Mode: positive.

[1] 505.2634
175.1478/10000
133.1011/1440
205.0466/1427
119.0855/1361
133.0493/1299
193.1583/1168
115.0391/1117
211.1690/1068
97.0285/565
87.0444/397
Ion formula C24H41O11+; adduct and structure open. Confidence 0.98. It comes off at 258 s.

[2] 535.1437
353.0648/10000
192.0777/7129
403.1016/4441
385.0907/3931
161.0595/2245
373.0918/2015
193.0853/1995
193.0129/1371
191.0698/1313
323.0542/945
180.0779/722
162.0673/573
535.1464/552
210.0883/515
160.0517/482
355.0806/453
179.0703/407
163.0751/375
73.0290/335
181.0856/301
Assigned ions: 403.1016 C20H19O9+, 385.0907 C20H17O8+, 353.0648 C19H13O7+. C25H27O13+; most likely C25H26O13 as [M+H]+. No structure assigned. Likely class: Coumarinolignans. Confidence 0.99. It comes off at 256 s.

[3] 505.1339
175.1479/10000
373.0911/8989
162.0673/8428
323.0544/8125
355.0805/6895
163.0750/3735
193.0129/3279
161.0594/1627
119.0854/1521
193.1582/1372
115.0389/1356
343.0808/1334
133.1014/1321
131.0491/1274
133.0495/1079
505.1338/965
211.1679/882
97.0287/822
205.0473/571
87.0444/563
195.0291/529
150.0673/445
Assigned ions: 373.0911 C19H17O8+, 355.0805 C19H15O7+, 323.0544 C18H11O6+, 175.1479 C13H19+. C24H25O12+; most likely C24H24O12 as [M+H]+. No structure assigned. Likely class: Coumarinolignans. Confidence 0.96. It comes off at 256 s.

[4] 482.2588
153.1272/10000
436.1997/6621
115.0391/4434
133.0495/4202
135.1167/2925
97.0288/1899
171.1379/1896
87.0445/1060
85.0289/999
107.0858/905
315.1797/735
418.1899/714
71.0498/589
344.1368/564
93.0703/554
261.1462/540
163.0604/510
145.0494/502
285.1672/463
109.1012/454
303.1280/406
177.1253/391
C21H40NO11+; most likely C21H36O11 as [M+NH4]+. No structure assigned. Confidence 0.94. It comes off at 258 s.

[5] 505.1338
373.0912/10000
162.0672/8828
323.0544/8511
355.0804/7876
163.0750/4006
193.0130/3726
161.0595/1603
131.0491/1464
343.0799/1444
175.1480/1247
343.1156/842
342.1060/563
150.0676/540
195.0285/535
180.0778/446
C24H25O12+; most likely C24H24O12 as [M+H]+. No structure assigned. Likely class: Coumarinolignans. Confidence 0.97. It comes off at 255 s.

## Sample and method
Organism: Tilia americana
Acquired on: Orbitrap Fusion
Material: stem
Setting: botanical garden, adult live plants
Dataset: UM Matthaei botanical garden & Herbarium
